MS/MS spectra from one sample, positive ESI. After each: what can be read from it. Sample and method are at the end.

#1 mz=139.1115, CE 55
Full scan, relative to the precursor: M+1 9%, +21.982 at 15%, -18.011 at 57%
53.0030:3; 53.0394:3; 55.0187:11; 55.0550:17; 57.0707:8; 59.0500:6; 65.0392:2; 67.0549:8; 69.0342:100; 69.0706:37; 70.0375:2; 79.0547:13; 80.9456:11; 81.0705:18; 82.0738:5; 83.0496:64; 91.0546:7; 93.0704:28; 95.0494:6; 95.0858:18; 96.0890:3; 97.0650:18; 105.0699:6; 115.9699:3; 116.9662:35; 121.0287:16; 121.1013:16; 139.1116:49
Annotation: Fragment formulas: 83.0496 C5H7O+, 69.0706 C5H9+, 69.0342 C4H5O+. Ion C9H15O+, likely [M+H]+ of C9H14O; structure open. Confidence 0.95. tR 83 s.
Ranked candidates for C9H14O [M+H]+: 3,6-dimethylhept-5-en-1-yn-3-ol, C#CC(C)(O)CC=C(C)C 0.05; Isophorone, CC1=CC(=O)CC(C)(C)C1 0.05; not listed 0.90

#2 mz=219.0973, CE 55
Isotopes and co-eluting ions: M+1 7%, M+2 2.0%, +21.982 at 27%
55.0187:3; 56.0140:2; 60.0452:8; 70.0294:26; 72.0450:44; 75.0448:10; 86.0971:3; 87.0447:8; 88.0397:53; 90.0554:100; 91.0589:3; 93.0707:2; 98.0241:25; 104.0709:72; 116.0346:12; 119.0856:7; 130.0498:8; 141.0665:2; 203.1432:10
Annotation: Ion C8H15N2O5+, likely [M+H]+ of C8H14N2O5; structure open. Confidence 1.00. tR 98 s.
Ranked candidates for C8H14N2O5 [M+H]+: 3-[(3-methoxy-3-oxopropyl)carbamoylamino]propanoic acid, COC(=O)CCNC(=O)NCCC(=O)O 0.18; not listed 0.82

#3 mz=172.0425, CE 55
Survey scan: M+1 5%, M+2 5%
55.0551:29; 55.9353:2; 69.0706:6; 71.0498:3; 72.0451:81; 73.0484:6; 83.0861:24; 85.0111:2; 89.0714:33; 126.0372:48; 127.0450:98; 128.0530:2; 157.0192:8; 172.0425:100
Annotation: Ion C7H10NO2S+, likely [M+H]+ of C7H9NO2S; structure open. Confidence 0.99. tR 196 s.

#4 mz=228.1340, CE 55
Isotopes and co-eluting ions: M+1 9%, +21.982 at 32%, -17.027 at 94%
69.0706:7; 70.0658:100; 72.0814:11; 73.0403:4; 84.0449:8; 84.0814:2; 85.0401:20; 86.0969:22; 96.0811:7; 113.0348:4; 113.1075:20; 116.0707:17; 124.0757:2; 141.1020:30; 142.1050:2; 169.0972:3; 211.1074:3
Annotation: Peaks explained: 141.1020 C7H13N2O+, 86.0969 C5H12N+, 70.0658 C4H8N+. Ion formula C10H18N3O3+; adduct and structure open. Confidence 0.99. tR 108 s.
Ranked candidates for C10H17N3O3 [M+H]+: CC(C)CC1NC(=O)C(CC(N)=O)NC1=O 0.07; Cordycedipeptide A, CCC(C)C1NC(=O)C(CC(N)=O)NC1=O 0.06; not listed 0.87

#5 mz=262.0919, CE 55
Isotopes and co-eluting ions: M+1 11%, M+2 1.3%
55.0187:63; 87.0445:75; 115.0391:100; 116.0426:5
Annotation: Fragment formulas: 115.0391 C5H7O3+, 87.0445 C4H7O2+, 55.0187 C3H3O+. Ion formula C10H16NO7+; adduct and structure open. Confidence 0.98. tR 229 s.

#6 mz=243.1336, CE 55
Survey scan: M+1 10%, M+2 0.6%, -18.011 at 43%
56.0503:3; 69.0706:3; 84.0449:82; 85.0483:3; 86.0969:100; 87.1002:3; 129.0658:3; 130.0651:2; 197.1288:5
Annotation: Main product ions: 197.1288 C10H17N2O2+, 86.0969 C5H12N+, 84.0449 C4H6NO+. Ion formula C11H19N2O4+; adduct and structure open. Confidence 1.00. tR 200 s.

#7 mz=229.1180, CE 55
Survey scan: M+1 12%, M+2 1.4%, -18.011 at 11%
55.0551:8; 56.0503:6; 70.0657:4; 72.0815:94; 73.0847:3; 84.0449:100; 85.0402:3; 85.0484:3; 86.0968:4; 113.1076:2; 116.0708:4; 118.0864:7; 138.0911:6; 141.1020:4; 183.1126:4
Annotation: Peaks explained: 84.0449 C4H6NO+, 72.0815 C4H10N+. Ion formula C10H17N2O4+; adduct and structure open. Class: Carboxylic acids and derivatives. Confidence 1.00. tR 128 s.
Ranked candidates for C10H16N2O4 [M+H]+: Pyroglutamylvaline, CC(C)C(NC(=O)C1CCC(=O)N1)C(=O)O 0.29; 3-(3,6-dioxo-5-propan-2-ylpiperazin-2-yl)propanoic acid, CC(C)C1NC(=O)C(CCC(=O)O)NC1=O 0.07; not listed 0.64

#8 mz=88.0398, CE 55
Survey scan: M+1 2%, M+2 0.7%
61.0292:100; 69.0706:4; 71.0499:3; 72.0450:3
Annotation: Ion formula C3H6NO2+; adduct and structure open. Confidence 0.90. tR 181 s.

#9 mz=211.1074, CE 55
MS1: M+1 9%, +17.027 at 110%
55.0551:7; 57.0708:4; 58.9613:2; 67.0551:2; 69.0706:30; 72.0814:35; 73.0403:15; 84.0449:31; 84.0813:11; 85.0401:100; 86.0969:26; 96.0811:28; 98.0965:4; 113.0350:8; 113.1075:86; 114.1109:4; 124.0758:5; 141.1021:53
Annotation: Fragments: 141.1021 C7H13N2O+, 113.1075 C6H13N2+, 85.0401 C3H5N2O+, 72.0814 C4H10N+. Ion formula C10H15N2O3+; adduct and structure open. Confidence 0.94. tR 108 s.
Ranked candidates for C10H14N2O3 [M+H]+: 1-acetyl-3-(2-methylpropylidene)piperazine-2,5-dione, CC(=O)N1CC(=O)NC(=CC(C)C)C1=O 0.15; not listed 0.85

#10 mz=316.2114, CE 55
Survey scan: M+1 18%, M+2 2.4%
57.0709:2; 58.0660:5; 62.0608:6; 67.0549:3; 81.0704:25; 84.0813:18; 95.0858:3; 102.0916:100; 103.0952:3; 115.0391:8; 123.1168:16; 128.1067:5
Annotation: Fragment formulas: 123.1168 C9H15+, 115.0391 C5H7O3+, 102.0916 C5H12NO+, 84.0813 C5H10N+, 81.0704 C6H9+, 62.0608 C2H8NO+. Ion C16H30NO5+, likely [M+H]+ of C16H29NO5; structure open. Confidence 0.85. tR 175 s.

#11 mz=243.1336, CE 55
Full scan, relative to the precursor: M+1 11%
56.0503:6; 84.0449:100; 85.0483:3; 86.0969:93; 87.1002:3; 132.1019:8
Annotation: Fragment formulas: 132.1019 C6H14NO2+, 86.0969 C5H12N+, 84.0449 C4H6NO+, 56.0503 C3H6N+. Ion formula C11H19N2O4+; adduct and structure open. Confidence 1.00. tR 230 s.

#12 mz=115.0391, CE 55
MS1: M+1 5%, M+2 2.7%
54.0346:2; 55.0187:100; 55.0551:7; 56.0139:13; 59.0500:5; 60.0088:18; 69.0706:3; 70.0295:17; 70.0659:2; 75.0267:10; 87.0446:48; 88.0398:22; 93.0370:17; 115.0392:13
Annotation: Ion formula C5H7O3+; adduct and structure open. Possibly formed in the source. Confidence 0.98. tR 67 s.

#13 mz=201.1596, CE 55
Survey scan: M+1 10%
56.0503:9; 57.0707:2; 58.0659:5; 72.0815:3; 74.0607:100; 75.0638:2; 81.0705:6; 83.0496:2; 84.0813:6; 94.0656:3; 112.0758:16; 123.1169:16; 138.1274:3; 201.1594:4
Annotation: Assigned ions: 123.1169 C9H15+, 112.0758 C6H10NO+, 84.0813 C5H10N+, 81.0705 C6H9+, 74.0607 C3H8NO+, 56.0503 C3H6N+. Ion C10H21N2O2+, likely [M+H]+ of C10H20N2O2; structure open. Confidence 0.94. tR 77 s.
Ranked candidates for C10H20N2O2 [M+H]+: N-(1-hydroxy-2,2,6,6-tetramethylpiperidin-4-yl)formamide, CC1(C)CC(NC=O)CC(C)(C)N1O 0.46; CC1C(=NO)CC(C)(C)N(O)C1(C)C 0.07; 1-hydroxy-4-methanimidoyl-2,2,6,6-tetramethylpiperidin-4-ol, CC1(C)CC(O)(C=N)CC(C)(C)N1O 0.06; not listed 0.41

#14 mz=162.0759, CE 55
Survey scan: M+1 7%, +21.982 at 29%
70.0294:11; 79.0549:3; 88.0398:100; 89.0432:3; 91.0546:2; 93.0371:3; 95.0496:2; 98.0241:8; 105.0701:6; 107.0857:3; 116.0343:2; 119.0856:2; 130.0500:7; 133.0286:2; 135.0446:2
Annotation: Peaks explained: 98.0241 C4H4NO2+, 88.0398 C3H6NO2+, 70.0294 C3H4NO+. Ion C6H12NO4+, likely [M+H]+ of C6H11NO4; structure open. Confidence 0.99. tR 177 s.
Ranked candidates for C6H11NO4 [M+H]+: methyl 3-(methoxycarbonylamino)propanoate, COC(=O)CCNC(=O)OC 0.44; not listed 0.56

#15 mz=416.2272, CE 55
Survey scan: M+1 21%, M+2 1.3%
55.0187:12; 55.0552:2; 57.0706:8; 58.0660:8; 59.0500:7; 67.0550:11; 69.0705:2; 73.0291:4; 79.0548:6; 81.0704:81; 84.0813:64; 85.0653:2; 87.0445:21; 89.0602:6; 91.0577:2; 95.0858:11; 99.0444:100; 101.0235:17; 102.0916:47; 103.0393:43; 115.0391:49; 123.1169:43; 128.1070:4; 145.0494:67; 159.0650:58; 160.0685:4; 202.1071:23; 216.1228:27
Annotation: Main product ions: 145.0494 C6H9O4+, 99.0444 C5H7O2+, 84.0813 C5H10N+, 81.0704 C6H9+. Ion C20H34NO8+, likely [M+H]+ of C20H33NO8; structure open. Confidence 0.93. tR 224 s.
Ranked candidates for C20H33NO8 [M+H]+: COC(=O)CCC(=O)OCCN1C(C)(C)CC(OC(=O)CCC(=O)O)CC1(C)C (in silico) 0.18; not listed 0.82

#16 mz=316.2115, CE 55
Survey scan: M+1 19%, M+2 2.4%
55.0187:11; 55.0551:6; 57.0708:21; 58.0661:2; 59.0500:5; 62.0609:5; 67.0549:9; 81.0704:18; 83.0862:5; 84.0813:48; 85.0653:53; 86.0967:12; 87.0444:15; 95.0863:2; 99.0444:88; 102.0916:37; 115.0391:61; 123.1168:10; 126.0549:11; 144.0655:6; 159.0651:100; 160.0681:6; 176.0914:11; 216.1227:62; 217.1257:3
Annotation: Main product ions: 216.1227 C10H18NO4+, 159.0651 C7H11O4+, 115.0391 C5H7O3+, 99.0444 C5H7O2+, 85.0653 C5H9O+, 84.0813 C5H10N+. Ion C16H30NO5+, likely [M+H]+ of C16H29NO5; structure open. Confidence 0.99. tR 128 s.
Ranked candidates for C16H29NO5 [M+H]+: COC(=O)CCC(=O)OCCN1C(C)(C)CC(O)CC1(C)C 0.49; C=C(CC(=O)OC)OOCCN1C(C)(C)CC(O)CC1(C)C 0.15; COC(=O)CCC(=O)OCCN1C(C)(C)CCC(O)C1(C)C 0.06; not listed 0.30

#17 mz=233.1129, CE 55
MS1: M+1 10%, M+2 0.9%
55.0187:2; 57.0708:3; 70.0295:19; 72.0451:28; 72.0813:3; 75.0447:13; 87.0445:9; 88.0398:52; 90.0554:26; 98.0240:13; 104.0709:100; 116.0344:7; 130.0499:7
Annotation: Ion C9H17N2O5+, likely [M+H]+ of C9H16N2O5; structure open. Confidence 0.96. tR 185 s.

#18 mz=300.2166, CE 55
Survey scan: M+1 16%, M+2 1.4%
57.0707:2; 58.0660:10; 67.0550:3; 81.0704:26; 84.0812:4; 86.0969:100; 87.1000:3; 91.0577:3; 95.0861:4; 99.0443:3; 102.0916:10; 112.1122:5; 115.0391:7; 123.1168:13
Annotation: Main product ions: 123.1168 C9H15+, 86.0969 C5H12N+, 81.0704 C6H9+. Ion formula C16H30NO4+; adduct and structure open. Confidence 1.00. tR 205 s.

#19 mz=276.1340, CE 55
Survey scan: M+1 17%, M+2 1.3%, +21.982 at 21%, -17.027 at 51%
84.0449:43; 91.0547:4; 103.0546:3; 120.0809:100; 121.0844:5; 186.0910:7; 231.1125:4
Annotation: Assigned ions: 186.0910 C12H12NO+, 120.0809 C8H10N+, 84.0449 C4H6NO+. Ion C14H18N3O3+, likely [M+H]+ of C14H17N3O3; structure open. Class: Carboxylic acids and derivatives. Confidence 0.81. tR 143 s.
Ranked candidates for C14H17N3O3 [M+H]+: Cyclo(S-Phe-S-Gln), NC(=O)CCC1NC(=O)C(Cc2ccccc2)NC1=O 0.53; not listed 0.47

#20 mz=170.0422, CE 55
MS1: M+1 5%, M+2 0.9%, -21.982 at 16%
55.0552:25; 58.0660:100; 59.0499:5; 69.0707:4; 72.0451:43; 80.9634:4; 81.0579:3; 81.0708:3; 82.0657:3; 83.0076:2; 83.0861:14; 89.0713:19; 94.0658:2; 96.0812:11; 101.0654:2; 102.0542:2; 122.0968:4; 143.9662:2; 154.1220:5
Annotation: Ion C5H9NNaO4+, likely [M+Na]+ of C5H9NO4; structure open. Another ion of the same compound would help confirm this. Confidence 0.92. tR 68 s.

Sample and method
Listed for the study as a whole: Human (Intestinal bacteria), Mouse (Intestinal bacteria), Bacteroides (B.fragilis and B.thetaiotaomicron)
MS platform: Thermo Q-Exactive HF
Preparation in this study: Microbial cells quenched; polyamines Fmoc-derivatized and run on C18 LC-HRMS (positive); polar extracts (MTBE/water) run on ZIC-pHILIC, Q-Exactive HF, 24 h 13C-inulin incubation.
Treatment: 13C-labelled inulin tracer
Time: 24 h
Method: Fmoc-derivatization-LC-HRMS
Material: microbial cells
This injection: sample source: Human feces
Project: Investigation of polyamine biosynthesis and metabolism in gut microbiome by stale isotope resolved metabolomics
